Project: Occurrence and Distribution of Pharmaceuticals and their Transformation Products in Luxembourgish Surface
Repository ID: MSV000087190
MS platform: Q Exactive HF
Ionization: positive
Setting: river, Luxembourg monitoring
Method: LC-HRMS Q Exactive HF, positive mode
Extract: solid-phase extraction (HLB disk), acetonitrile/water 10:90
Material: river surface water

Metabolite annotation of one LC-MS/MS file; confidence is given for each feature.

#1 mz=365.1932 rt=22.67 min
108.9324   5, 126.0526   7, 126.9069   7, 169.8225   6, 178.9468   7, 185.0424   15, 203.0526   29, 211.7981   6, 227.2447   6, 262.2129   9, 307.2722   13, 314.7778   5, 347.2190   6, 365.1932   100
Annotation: Unknown.

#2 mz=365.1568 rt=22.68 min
62.9819   3, 185.0424   5 = C6H10NaO5+, 203.0528   12 = C6H12NaO6+, 212.9187   2, 236.8176   2, 262.2143   2, 309.1311   4 = C14H22NaO6+ (C3H4O lost), 349.8026   3, 365.1574   100 = C17H26NaO7+ (precursor)
Annotation: C17H26NaO7+; most likely C17H26O7 as [M+Na]+. No structure assigned.

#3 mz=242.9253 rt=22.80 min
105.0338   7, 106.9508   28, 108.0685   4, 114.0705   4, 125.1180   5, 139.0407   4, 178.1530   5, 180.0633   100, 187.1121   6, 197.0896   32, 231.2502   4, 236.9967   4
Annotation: Unknown.

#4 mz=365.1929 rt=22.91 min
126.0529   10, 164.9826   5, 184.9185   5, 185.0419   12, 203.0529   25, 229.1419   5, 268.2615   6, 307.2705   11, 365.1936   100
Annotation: Unassigned.

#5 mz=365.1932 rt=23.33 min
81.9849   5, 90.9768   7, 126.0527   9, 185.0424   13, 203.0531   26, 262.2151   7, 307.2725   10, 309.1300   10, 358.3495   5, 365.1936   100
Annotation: Not annotated.

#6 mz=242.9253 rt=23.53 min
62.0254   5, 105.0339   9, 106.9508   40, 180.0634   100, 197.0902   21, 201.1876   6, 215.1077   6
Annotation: No annotation.

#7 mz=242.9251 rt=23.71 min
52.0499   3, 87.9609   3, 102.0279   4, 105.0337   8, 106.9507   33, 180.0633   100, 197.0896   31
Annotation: Unknown.

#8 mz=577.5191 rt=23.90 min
55.0545   21 = C4H7+, 57.0702   77 = C4H9+, 67.0544   39 = C5H7+, 69.0701   57 = C5H9+, 71.0857   76 = C5H11+, 79.0544   7 = C6H7+, 81.0700   69 = C6H9+, 83.0857   70 = C6H11+, 85.0649   5 = C5H9O+, 85.1013   39 = C6H13+, 93.0701   12 = C7H9+, 95.0857   100 = C7H11+, 97.0650   3, 97.1014   49 = C7H13+, 99.0807   4, 99.1171   4 = C7H15+, 107.0858   11 = C8H11+, 109.1014   56 = C8H13+, 111.0806   6 = C7H11O+, 111.1169   14 = C8H15+, 121.1014   25 = C9H13+, 123.1170   22 = C9H15+, 135.1171   23 = C10H15+, 137.1327   9 = C10H17+, 139.1117   3, 149.1327   12 = C11H17+, 151.1483   7 = C11H19+, 163.1485   4 = C12H19+, 165.1640   5 = C12H21+, 239.2372   6 = C16H31O+, 247.2419   7 = C18H31+, 265.2527   4 = C18H33O+, 313.2744   3, 496.7463   3, 505.3348   5, 577.5245   12 = C37H69O4+ (precursor)
Annotation: Tentative composition C37H69O4+.

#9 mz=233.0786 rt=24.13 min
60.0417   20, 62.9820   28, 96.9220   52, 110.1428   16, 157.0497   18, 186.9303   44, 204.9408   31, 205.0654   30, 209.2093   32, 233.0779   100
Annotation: Unknown.

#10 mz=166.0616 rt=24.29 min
69.9832   3, 87.9937   4, 102.0092   16, 105.0035   4, 106.0041   11 = C4N3O+ (C3H8O lost), 119.0191   17, 120.0197   100, 133.0348   9, 134.0353   30 = C6H4N3O+ (CH4O lost), 137.0298   6, 138.0303   32 = C5H4N3O2+ (C2H4 lost), 152.0461   9 = C6H6N3O2+ (CH2 lost)
Annotation: C7H8N3O2+; most likely C7H7N3O2 as [M+H]+. No structure assigned.

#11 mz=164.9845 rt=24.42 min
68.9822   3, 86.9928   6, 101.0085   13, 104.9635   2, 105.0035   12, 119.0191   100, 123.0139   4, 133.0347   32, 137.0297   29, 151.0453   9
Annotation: No confident match or formula.

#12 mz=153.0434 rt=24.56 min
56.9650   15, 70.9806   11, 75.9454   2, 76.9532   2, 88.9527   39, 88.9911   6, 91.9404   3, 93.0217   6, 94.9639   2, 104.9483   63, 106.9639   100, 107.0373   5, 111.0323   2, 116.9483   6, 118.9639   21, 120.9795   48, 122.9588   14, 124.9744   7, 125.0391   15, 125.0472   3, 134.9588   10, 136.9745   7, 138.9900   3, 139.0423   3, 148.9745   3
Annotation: Not annotated.

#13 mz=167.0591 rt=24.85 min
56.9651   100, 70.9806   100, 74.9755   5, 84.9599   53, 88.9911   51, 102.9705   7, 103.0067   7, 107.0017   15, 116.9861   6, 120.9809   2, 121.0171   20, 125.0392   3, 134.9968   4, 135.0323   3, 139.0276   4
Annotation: Not annotated.

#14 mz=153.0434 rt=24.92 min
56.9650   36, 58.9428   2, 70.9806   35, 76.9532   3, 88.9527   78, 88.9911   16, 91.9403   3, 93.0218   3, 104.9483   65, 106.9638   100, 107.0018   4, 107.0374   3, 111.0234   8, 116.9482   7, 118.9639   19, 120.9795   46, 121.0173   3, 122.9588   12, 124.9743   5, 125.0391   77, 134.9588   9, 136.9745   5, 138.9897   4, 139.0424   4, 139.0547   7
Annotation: Not annotated.

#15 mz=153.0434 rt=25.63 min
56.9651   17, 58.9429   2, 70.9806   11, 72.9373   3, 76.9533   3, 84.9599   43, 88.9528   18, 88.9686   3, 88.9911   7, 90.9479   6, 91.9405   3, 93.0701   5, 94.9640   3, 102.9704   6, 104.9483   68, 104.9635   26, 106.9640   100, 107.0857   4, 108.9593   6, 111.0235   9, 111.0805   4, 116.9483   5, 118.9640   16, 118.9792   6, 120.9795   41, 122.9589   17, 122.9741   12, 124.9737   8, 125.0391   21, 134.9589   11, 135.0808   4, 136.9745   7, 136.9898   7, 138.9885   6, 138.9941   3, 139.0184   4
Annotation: No confident match or formula.

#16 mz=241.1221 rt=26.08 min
69.0337   22 = C4H5O+, 91.0544   7 = C7H7+, 105.0337   5 = C7H5O+, 105.0701   5 = C8H9+, 107.0857   5 = C8H11+, 129.0699   4, 135.0806   3, 143.0858   6 = C11H11+ (C5H6O2 lost), 157.1015   2, 163.0757   2, 167.0858   2, 169.1014   2, 171.0806   12 = C12H11O+ (C4H6O lost), 171.1172   7 = C13H15+ (C3H2O2 lost), 185.1328   44 = C14H17+ (C2O2 lost), 195.1171   5 = C15H15+ (CH2O2 lost), 213.1276   100 = C15H17O+ (CO lost), 241.1225   40 = C16H17O2+ (precursor)
Annotation: The ion is C16H17O2+.

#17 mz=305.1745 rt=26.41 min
50.9571   5, 55.0164   5, 55.0181   5 = C3H3O+, 56.9060   5, 69.0337   51 = C4H5O+, 70.0023   6, 105.0701   8 = C8H9+, 143.0856   35 = C11H11+, 148.8377   5, 157.1014   80 = C12H13+, 171.1172   15 = C13H15+, 185.1328   43 = C14H17+, 199.1120   43 = C14H15O+, 204.1221   5, 207.2142   5, 213.1276   100 = C15H17O+ (C3H8O3 lost), 215.2276   6, 227.1067   38 = C15H15O2+ (C3H10O2 lost), 228.9651   5, 230.9069   10, 231.9065   7, 241.1223   69 = C16H17O2+ (C2H8O2 lost), 258.9019   32, 260.8738   7, 273.1491   7 = C17H21O3+ (CH4O lost)
Annotation: The ion is C18H25O4+.

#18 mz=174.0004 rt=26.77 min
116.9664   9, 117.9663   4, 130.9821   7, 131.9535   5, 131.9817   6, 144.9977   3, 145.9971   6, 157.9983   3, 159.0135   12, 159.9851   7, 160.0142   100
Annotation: No confident match or formula.

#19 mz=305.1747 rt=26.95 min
55.0182   7 = C3H3O+, 69.0337   49 = C4H5O+, 73.9936   4, 74.8857   5, 105.0702   15 = C8H9+, 123.0809   4 = C8H11O+, 126.8997   4, 136.9240   4, 143.0857   25 = C11H11+, 157.1015   70 = C12H13+, 171.1175   13 = C13H15+, 185.1329   43 = C14H17+, 199.1121   29 = C14H15O+, 213.1277   100 = C15H17O+ (C3H8O3 lost), 221.8688   4, 227.1072   26 = C15H15O2+ (C3H10O2 lost), 234.8945   4, 241.1225   73 = C16H17O2+ (C2H8O2 lost), 245.1546   4 = C16H21O2+ (C2H4O2 lost), 258.9024   12, 272.9034   5, 281.2565   6, 290.9132   5, 305.1739   7 = C18H25O4+ (precursor)
Annotation: The ion is C18H25O4+.
